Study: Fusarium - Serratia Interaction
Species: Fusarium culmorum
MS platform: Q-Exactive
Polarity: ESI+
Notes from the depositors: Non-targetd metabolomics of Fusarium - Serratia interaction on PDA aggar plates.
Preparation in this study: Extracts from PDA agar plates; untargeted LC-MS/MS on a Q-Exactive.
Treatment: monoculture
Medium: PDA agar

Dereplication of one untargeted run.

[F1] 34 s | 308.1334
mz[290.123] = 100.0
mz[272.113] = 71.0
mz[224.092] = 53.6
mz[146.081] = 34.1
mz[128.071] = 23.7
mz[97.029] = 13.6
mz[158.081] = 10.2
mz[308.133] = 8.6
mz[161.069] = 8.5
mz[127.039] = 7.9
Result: Level 3: related to the [M+H]+ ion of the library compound, O=CC(NC(CCC(=O)O)C(=O)O)C(O)C(O)C(O)CO, with +CH2 -O (-1.9793 Da). Likely C12H21NO8, observed as [M+H]+. The scaffold is a hypothesis.
Fragment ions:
  308.133 = precursor
  290.123 = C12H20NO7+ loss of H2O
  272.113 = C12H18NO6+ loss of 2 H2O
  224.092 = C11H14NO4+ loss of CH8O4
  146.081 = C6H12NO3+
  128.071 = C6H10NO2+
  127.039 = C6H7O3+
  97.029 = C5H5O2+

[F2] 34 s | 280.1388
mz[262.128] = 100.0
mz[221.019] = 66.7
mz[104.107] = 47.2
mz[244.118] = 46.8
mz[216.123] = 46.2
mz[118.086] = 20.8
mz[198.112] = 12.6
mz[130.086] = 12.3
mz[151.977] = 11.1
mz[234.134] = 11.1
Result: C11H22NO7+; most likely C11H21NO7 as [M+H]+. No structure assigned. Class: Carboxylic acids and derivatives. Estimated probability 0.97.
Fragment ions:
  262.128 = C11H20NO6+ loss of H2O
  244.118 = C11H18NO5+ loss of 2 H2O
  234.134 = C10H20NO5+ loss of CH2O2
  216.123 = C10H18NO4+ loss of CH2O2 + H2O
  198.112 = C10H16NO3+ loss of CH6O4
  130.086 = C6H12NO2+
  118.086 = C5H12NO2+
  104.107 = C5H14NO+
Candidates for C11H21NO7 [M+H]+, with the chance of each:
  7% N-(1-Deoxy-1-fructosyl)valine, CC(C)C(NCC1(O)OC(CO)C(O)C1O)C(=O)O
  6% N-(1-deoxy-fructopyranos-1-yl)-valine betaine, CC(C)C(NCC1(O)OCC(O)C(O)C1O)C(=O)O
  5% CC(C)C(NC(C=O)C(O)C(O)C(O)CO)C(=O)O
  5% CC(C)C(NCC(=O)C(O)C(O)C(O)CO)C(=O)O
  77% not listed

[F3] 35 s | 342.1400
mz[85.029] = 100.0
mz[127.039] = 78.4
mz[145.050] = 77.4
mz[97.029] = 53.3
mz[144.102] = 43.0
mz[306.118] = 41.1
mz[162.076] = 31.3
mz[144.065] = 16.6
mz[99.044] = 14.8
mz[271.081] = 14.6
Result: The ion is C12H24NO10+. Estimated probability 1.00.
Fragment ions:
  306.118 = C12H20NO8+ loss of 2 H2O
  271.081 = C12H15O7+ loss of H9NO3
  162.076 = C6H12NO4+
  145.050 = C6H9O4+
  127.039 = C6H7O3+
  99.044 = C5H7O2+
  97.029 = C5H5O2+
  85.029 = C4H5O2+

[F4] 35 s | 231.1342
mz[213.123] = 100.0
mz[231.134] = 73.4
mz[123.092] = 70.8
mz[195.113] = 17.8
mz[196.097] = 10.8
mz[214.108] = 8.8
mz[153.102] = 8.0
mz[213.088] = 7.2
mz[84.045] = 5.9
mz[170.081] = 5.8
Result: C10H19N2O4+; most likely C10H18N2O4 as [M+H]+. No structure assigned. Estimated probability 0.81.
Fragment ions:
  231.134 = precursor
  214.108 = C10H16NO4+ loss of NH3
  213.123 = C10H17N2O3+ loss of H2O
  196.097 = C10H14NO3+ loss of H2O + NH3
  195.113 = C10H15N2O2+ loss of 2 H2O
  170.081 = C8H12NO3+ loss of C2H7NO
  153.102 = C8H13N2O+ loss of C2H6O3
  123.092 = C7H11N2+
  84.045 = C4H6NO+

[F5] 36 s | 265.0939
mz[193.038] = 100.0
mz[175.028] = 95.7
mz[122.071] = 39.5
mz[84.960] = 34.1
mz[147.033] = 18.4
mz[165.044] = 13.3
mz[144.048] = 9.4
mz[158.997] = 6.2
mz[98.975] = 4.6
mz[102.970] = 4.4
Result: No annotation.

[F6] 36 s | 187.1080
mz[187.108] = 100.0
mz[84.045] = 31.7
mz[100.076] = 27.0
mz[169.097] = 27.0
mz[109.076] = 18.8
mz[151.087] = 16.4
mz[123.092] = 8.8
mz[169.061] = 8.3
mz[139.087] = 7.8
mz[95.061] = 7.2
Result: C8H15N2O3+; most likely C8H14N2O3 as [M+H]+. No structure assigned. Estimated probability 0.70.
Fragment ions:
  187.108 = precursor
  169.097 = C8H13N2O2+ loss of H2O
  151.087 = C8H11N2O+ loss of 2 H2O
  139.087 = C7H11N2O+ loss of CH4O2
  123.092 = C7H11N2+ loss of CH2O2 + H2O
  109.076 = C6H9N2+ loss of C2H6O3
  100.076 = C5H10NO+ loss of C3H5NO2
  95.061 = C5H7N2+ loss of C3H8O3
  84.045 = C4H6NO+

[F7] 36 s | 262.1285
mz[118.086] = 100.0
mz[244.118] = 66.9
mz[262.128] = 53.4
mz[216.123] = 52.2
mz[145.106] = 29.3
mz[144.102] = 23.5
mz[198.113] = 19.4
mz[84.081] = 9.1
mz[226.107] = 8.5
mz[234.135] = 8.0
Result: The ion is C11H20NO6+. Estimated probability 0.96.
Fragment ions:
  262.128 = precursor
  244.118 = C11H18NO5+ loss of H2O
  234.135 = C10H20NO5+ loss of CO
  226.107 = C11H16NO4+ loss of 2 H2O
  216.123 = C10H18NO4+ loss of CH2O2
  198.113 = C10H16NO3+ loss of CH2O2 + H2O
  144.102 = C7H14NO2+
  118.086 = C5H12NO2+
  84.081 = C5H10N+

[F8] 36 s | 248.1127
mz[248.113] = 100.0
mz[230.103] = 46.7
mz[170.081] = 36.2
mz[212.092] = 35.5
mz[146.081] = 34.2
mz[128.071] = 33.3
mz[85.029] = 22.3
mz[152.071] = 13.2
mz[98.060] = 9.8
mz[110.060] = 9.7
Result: The ion is C10H18NO6+. Estimated probability 0.98.
Fragment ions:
  248.113 = precursor
  230.103 = C10H16NO5+ loss of H2O
  212.092 = C10H14NO4+ loss of 2 H2O
  170.081 = C8H12NO3+ loss of C2H6O3
  152.071 = C8H10NO2+ loss of C2H8O4
  146.081 = C6H12NO3+
  128.071 = C6H10NO2+
  110.060 = C6H8NO+
  98.060 = C5H8NO+
  85.029 = C4H5O2+

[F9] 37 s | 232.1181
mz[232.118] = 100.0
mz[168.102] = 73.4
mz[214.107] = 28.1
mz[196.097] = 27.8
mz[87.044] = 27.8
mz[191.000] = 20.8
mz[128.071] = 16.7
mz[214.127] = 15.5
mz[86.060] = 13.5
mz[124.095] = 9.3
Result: C10H18NO5+; most likely C10H17NO5 as [M+H]+. No structure assigned. Estimated probability 0.82.
Fragment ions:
  232.118 = precursor
  214.107 = C10H16NO4+ loss of H2O
  196.097 = C10H14NO3+ loss of 2 H2O
  168.102 = C9H14NO2+ loss of CH2O2 + H2O
  128.071 = C6H10NO2+
  87.044 = C4H7O2+
  86.060 = C4H8NO+

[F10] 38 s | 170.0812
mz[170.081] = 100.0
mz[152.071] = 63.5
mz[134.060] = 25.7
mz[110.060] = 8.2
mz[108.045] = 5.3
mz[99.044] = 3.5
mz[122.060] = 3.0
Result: The ion is C8H12NO3+. Class: Pyridines and derivatives. Estimated probability 1.00. Possibly an in-source product of F8.
Fragment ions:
  170.081 = precursor
  152.071 = C8H10NO2+ loss of H2O
  134.060 = C8H8NO+ loss of 2 H2O
  122.060 = C7H8NO+ loss of CH4O2
  110.060 = C6H8NO+ loss of C2H4O2
  108.045 = C6H6NO+ loss of C2H6O2
  99.044 = C5H7O2+ loss of C3H5NO

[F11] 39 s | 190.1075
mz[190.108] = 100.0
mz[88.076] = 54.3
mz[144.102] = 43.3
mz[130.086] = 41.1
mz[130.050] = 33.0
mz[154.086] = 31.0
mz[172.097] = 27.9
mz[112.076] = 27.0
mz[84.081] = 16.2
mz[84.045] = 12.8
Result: The ion is C8H16NO4+. Class: Carboxylic acids and derivatives. Estimated probability 1.00.
Fragment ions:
  190.108 = precursor
  172.097 = C8H14NO3+ loss of H2O
  154.086 = C8H12NO2+ loss of 2 H2O
  144.102 = C7H14NO2+ loss of CH2O2
  130.086 = C6H12NO2+ loss of C2H4O2
  130.050 = C5H8NO3+ loss of C3H8O
  112.076 = C6H10NO+ loss of C2H6O3
  88.076 = C4H10NO+
  84.081 = C5H10N+
  84.045 = C4H6NO+

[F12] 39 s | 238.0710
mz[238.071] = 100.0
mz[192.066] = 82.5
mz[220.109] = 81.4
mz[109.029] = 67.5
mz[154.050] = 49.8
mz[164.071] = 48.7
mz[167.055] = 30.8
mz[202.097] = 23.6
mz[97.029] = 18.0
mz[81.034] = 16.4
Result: The ion is C11H12NO5+. Estimated probability 0.99.
Fragment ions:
  238.071 = precursor
  192.066 = C10H10NO3+ loss of CH2O2
  164.071 = C9H10NO2+ loss of C2H2O3
  154.050 = C7H8NO3+ loss of C4H4O2
  109.029 = C6H5O2+
  97.029 = C5H5O2+
  81.034 = C5H5O+

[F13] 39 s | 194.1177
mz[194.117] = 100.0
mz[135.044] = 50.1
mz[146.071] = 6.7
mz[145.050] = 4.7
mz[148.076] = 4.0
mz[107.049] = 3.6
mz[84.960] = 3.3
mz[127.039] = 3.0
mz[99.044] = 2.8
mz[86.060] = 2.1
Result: The ion is C11H16NO2+. Estimated probability 1.00.
Fragment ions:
  194.117 = precursor
  148.076 = C9H10NO+ loss of C2H6O
  135.044 = C8H7O2+ loss of C3H9N
  107.049 = C7H7O+ loss of C4H9NO
  99.044 = C5H7O2+ loss of C6H9N
  86.060 = C4H8NO+

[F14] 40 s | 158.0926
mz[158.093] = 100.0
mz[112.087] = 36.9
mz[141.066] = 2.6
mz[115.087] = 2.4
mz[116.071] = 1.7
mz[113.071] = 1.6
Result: C6H12N3O2+; most likely C6H11N3O2 as [M+H]+. No structure assigned. Class: Carboxylic acids and derivatives. Estimated probability 0.95.
Fragment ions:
  158.093 = precursor
  141.066 = C6H9N2O2+ loss of NH3
  116.071 = C5H10NO2+ loss of CH2N2
  115.087 = C5H11N2O+ loss of HNCO
  113.071 = C5H9N2O+ loss of CH3NO
  112.087 = C5H10N3+ loss of CH2O2
Candidates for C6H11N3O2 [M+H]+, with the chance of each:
  44% 2-amino-5-(cyanoamino)pentanoic acid, N#CNCCCC(N)C(=O)O
  8% 2-amino-3-(2,3-dihydro-1H-imidazol-4-yl)propanoic acid, NC(CC1=CNCN1)C(=O)O
  48% not listed

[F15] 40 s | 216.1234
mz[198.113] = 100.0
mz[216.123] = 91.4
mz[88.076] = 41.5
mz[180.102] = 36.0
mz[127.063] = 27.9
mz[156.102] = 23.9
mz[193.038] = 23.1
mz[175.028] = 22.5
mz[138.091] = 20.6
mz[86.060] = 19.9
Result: The ion is C10H18NO4+. Estimated probability 1.00.
Fragment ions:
  216.123 = precursor
  198.113 = C10H16NO3+ loss of H2O
  180.102 = C10H14NO2+ loss of 2 H2O
  156.102 = C8H14NO2+ loss of C2H4O2
  138.091 = C8H12NO+ loss of C2H6O3
  88.076 = C4H10NO+
  86.060 = C4H8NO+

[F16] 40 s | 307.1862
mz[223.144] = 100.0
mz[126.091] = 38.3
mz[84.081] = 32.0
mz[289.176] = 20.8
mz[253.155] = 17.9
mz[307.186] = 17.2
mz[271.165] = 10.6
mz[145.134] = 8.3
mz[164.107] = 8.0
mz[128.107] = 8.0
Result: C13H27N2O6+; most likely C13H26N2O6 as [M+H]+. No structure assigned. Estimated probability 1.00.
Fragment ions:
  307.186 = precursor
  289.176 = C13H25N2O5+ loss of H2O
  271.165 = C13H23N2O4+ loss of 2 H2O
  253.155 = C13H21N2O3+ loss of 3 H2O
  223.144 = C12H19N2O2+ loss of CH8O4
  164.107 = C10H14NO+
  145.134 = C7H17N2O+
  128.107 = C7H14NO+
  126.091 = C7H12NO+
  84.081 = C5H10N+
Candidates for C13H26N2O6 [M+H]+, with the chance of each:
  18% CC(=O)NCCCCCNCC(=O)C(O)C(O)C(O)CO (in silico)
  3% CC(=O)NCCCCCNCC1(O)OC(CO)C(O)C1O (in silico)
  79% not listed

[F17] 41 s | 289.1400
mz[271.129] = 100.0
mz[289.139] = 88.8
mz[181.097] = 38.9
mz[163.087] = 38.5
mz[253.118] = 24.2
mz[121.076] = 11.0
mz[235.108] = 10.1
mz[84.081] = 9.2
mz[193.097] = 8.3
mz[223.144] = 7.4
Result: C12H21N2O6+; most likely C12H20N2O6 as [M+H]+. No structure assigned. Estimated probability 0.93.
Fragment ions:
  289.139 = precursor
  271.129 = C12H19N2O5+ loss of H2O
  253.118 = C12H17N2O4+ loss of 2 H2O
  235.108 = C12H15N2O3+ loss of 3 H2O
  193.097 = C10H13N2O2+ loss of C2H8O4
  181.097 = C9H13N2O2+
  163.087 = C9H11N2O+
  121.076 = C7H9N2+
  84.081 = C5H10N+

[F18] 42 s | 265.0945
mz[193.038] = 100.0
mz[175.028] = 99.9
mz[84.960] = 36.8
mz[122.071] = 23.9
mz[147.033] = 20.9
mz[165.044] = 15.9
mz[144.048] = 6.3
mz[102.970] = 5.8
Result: No confident match or formula.

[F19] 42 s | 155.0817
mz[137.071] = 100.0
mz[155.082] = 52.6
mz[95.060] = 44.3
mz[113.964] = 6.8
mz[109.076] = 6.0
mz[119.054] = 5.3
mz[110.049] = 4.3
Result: C7H11N2O2+; most likely C7H10N2O2 as [M+H]+. No structure assigned. Estimated probability 0.97.
Fragment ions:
  155.082 = precursor
  137.071 = C7H9N2O+ loss of H2O
  109.076 = C6H9N2+ loss of CH2O2
  95.060 = C5H7N2+ loss of C2H4O2

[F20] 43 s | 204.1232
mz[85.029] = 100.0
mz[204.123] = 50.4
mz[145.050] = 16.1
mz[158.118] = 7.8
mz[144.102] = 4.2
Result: The ion is C9H18NO4+. Estimated probability 1.00.
Fragment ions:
  204.123 = precursor
  158.118 = C8H16NO2+ loss of CH2O2
  145.050 = C6H9O4+ loss of C3H9N
  144.102 = C7H14NO2+ loss of C2H4O2
  85.029 = C4H5O2+

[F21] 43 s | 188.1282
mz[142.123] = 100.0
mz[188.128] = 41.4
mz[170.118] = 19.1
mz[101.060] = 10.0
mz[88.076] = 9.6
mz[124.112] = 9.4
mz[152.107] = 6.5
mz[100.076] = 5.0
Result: C9H18NO3+; most likely C9H17NO3 as [M+H]+. No structure assigned. Estimated probability 0.93.
Fragment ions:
  188.128 = precursor
  170.118 = C9H16NO2+ loss of H2O
  152.107 = C9H14NO+ loss of 2 H2O
  142.123 = C8H16NO+ loss of CH2O2
  124.112 = C8H14N+ loss of CH2O2 + H2O
  101.060 = C5H9O2+ loss of C4H9NO
  100.076 = C5H10NO+ loss of C4H8O2
  88.076 = C4H10NO+

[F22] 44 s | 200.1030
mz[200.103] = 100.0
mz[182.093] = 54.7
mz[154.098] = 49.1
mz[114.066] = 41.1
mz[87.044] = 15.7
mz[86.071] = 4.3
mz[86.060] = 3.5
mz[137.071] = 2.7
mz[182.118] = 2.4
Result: C8H14N3O3+; most likely C8H13N3O3 as [M+H]+. No structure assigned. Estimated probability 0.92.
Fragment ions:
  200.103 = precursor
  182.093 = C8H12N3O2+ loss of H2O
  154.098 = C7H12N3O+ loss of CH2O2
  137.071 = C7H9N2O+ loss of CH5NO2
  114.066 = C4H8N3O+ loss of C4H6O2
  87.044 = C4H7O2+
  86.071 = C3H8N3+
  86.060 = C4H8NO+
Candidates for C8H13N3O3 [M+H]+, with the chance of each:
  41% 4-(2-imino-3-methyl-5-oxoimidazolidin-1-yl)butanoic acid, CN1CC(=O)N(CCCC(=O)O)C1=N
  5% CN1CC(=O)NC1=NCCCC(=O)O (in silico)
  54% not listed

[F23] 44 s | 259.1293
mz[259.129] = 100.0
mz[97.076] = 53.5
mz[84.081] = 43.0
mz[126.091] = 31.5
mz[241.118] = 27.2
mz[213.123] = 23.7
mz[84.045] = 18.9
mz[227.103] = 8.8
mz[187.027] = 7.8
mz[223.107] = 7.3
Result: C11H19N2O5+; most likely C11H18N2O5 as [M+H]+. No structure assigned. Estimated probability 0.96.
Fragment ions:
  259.129 = precursor
  241.118 = C11H17N2O4+ loss of H2O
  227.103 = C10H15N2O4+ loss of CH4O
  223.107 = C11H15N2O3+ loss of 2 H2O
  213.123 = C10H17N2O3+ loss of CH2O2
  126.091 = C7H12NO+
  97.076 = C5H9N2+
  84.081 = C5H10N+
  84.045 = C4H6NO+

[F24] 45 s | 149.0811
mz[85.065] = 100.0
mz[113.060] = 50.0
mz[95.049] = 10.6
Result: C6H13O4+; most likely C6H12O4 as [M+H]+. No structure assigned. Estimated probability 1.00.
Fragment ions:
  113.060 = C6H9O2+ loss of 2 H2O
  95.049 = C6H7O+ loss of 3 H2O
  85.065 = C5H9O+ loss of CH2O2 + H2O
Candidates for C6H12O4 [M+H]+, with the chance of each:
  25% Pantoic acid, CC(C)(CO)C(O)C(=O)O
  3% 4,5-dihydroxyhexanoic acid, CC(O)C(O)CCC(=O)O
  72% not listed

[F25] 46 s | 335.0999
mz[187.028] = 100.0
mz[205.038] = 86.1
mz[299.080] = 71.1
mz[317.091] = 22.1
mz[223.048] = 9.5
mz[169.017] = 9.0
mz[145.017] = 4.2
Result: Not annotated.

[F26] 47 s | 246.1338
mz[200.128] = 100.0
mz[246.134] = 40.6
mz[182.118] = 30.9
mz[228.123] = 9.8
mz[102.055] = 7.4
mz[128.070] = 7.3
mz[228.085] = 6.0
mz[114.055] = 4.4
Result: C11H20NO5+; most likely C11H19NO5 as [M+H]+. No structure assigned. Class: Carboxylic acids and derivatives. Estimated probability 0.93.
Fragment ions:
  246.134 = precursor
  228.123 = C11H18NO4+ loss of H2O
  200.128 = C10H18NO3+ loss of CH2O2
  182.118 = C10H16NO2+ loss of CH2O2 + H2O
  128.070 = C6H10NO2+
  114.055 = C5H8NO2+
  102.055 = C4H8NO2+

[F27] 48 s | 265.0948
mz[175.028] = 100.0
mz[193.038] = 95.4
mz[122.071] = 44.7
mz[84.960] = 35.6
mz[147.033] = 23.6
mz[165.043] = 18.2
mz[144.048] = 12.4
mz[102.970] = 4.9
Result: Unassigned.

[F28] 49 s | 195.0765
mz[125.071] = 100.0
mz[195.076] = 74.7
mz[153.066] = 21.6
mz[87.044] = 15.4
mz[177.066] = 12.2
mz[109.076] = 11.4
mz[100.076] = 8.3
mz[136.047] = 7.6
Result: The ion is C9H11N2O3+. Estimated probability 0.98.
Fragment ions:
  195.076 = precursor
  177.066 = C9H9N2O2+ loss of H2O
  153.066 = C7H9N2O2+ loss of C2H2O
  125.071 = C6H9N2O+ loss of C3H2O2
  109.076 = C6H9N2+ loss of C3H2O3
  87.044 = C4H7O2+

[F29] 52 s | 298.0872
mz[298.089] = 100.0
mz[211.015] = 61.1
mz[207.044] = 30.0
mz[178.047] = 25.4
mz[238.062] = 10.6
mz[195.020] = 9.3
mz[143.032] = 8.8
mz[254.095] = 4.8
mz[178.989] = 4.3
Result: No annotation.

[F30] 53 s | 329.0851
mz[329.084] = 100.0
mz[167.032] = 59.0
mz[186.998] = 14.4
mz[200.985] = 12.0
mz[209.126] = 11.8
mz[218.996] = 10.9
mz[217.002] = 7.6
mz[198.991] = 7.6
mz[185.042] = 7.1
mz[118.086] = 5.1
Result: C12H18NaO9+; most likely C12H18O9 as [M+Na]+. No structure assigned. Estimated probability 0.92.
Fragment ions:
  329.084 = precursor
  185.042 = C6H10NaO5+
  167.032 = C6H8NaO4+
Candidates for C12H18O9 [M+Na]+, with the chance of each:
  11% Penicitriketo, CC(=O)C1(O)C=C(OC2OC(CO)C(O)C(O)C2O)CO1
  6% CC1OC(CO)=C(OC2OC(CO)C(O)C(O)C2O)C1=O
  5% CC1=C(OC2OC(CO)C(O)C(O)C2O)C(=O)C(O)CO1 (in silico)
  78% not listed

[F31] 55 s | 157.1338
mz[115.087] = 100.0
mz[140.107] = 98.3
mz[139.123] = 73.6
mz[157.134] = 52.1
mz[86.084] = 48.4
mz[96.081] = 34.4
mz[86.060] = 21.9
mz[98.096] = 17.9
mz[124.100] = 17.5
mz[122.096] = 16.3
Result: C8H17N2O+; most likely C8H16N2O as [M+H]+. No structure assigned. Estimated probability 0.79.
Fragment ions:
  157.134 = precursor
  140.107 = C8H14NO+ loss of NH3
  139.123 = C8H15N2+ loss of H2O
  122.096 = C8H12N+ loss of H2O + NH3
  115.087 = C5H11N2O+ loss of C3H6
  98.096 = C6H12N+ loss of C2H5NO
  96.081 = C6H10N+ loss of C2H7NO
  86.060 = C4H8NO+ loss of C4H9N

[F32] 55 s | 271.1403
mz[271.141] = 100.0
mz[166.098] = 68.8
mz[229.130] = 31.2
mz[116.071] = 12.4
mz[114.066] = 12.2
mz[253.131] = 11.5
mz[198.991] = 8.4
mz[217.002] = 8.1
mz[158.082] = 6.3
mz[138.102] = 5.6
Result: C11H19N4O4+; most likely C11H18N4O4 as [M+H]+. No structure assigned. Estimated probability 0.94.
Fragment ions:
  271.141 = precursor
  229.130 = C9H17N4O3+ loss of C2H2O
  166.098 = C8H12N3O+
  158.082 = C7H12NO3+
  138.102 = C7H12N3+
  116.071 = C5H10NO2+
  114.066 = C4H8N3O+
Candidates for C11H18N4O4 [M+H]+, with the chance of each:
  20% CC(=O)NC(CCCN=C1NC(=O)C(C)N1)C(=O)O (in silico)
  80% not listed

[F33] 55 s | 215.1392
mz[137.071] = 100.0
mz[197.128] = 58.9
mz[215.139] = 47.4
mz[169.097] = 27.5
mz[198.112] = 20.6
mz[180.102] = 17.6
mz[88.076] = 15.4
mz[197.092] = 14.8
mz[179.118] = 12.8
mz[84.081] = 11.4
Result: C10H19N2O3+; most likely C10H18N2O3 as [M+H]+. No structure assigned. Estimated probability 0.76.
Fragment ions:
  215.139 = precursor
  198.112 = C10H16NO3+ loss of NH3
  197.128 = C10H17N2O2+ loss of H2O
  180.102 = C10H14NO2+ loss of H2O + NH3
  179.118 = C10H15N2O+ loss of 2 H2O
  169.097 = C8H13N2O2+ loss of C2H6O
  137.071 = C7H9N2O+ loss of C3H10O2
  88.076 = C4H10NO+
  84.081 = C5H10N+
Candidates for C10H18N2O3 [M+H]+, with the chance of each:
  8% Dethiobiotin, CC1NC(=O)NC1CCCCCC(=O)O
  5% 6-amino-2-(cyclopropanecarbonylamino)hexanoic acid, NCCCCC(NC(=O)C1CC1)C(=O)O
  87% not listed

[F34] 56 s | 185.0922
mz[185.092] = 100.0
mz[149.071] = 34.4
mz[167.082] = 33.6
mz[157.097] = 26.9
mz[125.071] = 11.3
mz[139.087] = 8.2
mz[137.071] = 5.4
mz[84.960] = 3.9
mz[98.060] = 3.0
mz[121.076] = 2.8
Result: The ion is C8H13N2O3+. Estimated probability 0.99.
Fragment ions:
  185.092 = precursor
  167.082 = C8H11N2O2+ loss of H2O
  157.097 = C7H13N2O2+ loss of CO
  149.071 = C8H9N2O+ loss of 2 H2O
  139.087 = C7H11N2O+ loss of CH2O2
  137.071 = C7H9N2O+ loss of CH4O2
  125.071 = C6H9N2O+ loss of C2H4O2
  121.076 = C7H9N2+ loss of CH2O2 + H2O
  98.060 = C5H8NO+ loss of C3H5NO2

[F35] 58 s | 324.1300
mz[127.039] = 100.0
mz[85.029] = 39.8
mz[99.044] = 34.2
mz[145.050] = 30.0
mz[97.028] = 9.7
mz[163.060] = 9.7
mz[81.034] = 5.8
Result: C12H22NO9+; most likely C12H18O9 as [M+NH4]+. No structure assigned. Estimated probability 0.99.
Fragment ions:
  163.060 = C6H11O5+
  145.050 = C6H9O4+
  127.039 = C6H7O3+
  99.044 = C5H7O2+
  97.028 = C5H5O2+
  85.029 = C4H5O2+
  81.034 = C5H5O+

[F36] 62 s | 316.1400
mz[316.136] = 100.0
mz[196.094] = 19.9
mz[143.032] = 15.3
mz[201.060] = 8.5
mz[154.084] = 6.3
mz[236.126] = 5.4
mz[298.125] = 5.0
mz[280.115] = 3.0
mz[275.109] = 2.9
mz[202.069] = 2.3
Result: Unknown.

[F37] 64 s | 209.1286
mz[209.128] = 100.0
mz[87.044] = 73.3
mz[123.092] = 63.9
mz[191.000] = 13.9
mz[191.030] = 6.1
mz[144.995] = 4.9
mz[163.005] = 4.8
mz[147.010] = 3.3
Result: The ion is C11H17N2O2+. Estimated probability 0.99.
Fragment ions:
  209.128 = precursor
  123.092 = C7H11N2+ loss of C4H6O2
  87.044 = C4H7O2+
Candidates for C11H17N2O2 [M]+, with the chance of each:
  13% CC(=O)OCC[n+]1ccc(N(C)C)cc1 (in silico)
  3% CN(C)c1cc[n+](CCCC(=O)O)cc1 (in silico)
  84% not listed

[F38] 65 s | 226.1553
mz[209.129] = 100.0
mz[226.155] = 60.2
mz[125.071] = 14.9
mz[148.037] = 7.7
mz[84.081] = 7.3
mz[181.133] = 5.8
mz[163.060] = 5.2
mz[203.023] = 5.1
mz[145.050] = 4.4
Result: C11H20N3O2+; most likely C11H19N3O2 as [M+H]+. No structure assigned. Estimated probability 0.94.
Fragment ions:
  226.155 = precursor
  209.129 = C11H17N2O2+ loss of NH3
  181.133 = C10H17N2O+ loss of CH3NO
  125.071 = C6H9N2O+
  84.081 = C5H10N+
Candidates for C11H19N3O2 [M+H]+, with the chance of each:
  40% NCCCCC1NC(=O)C2CCCN2C1=O
  60% not listed
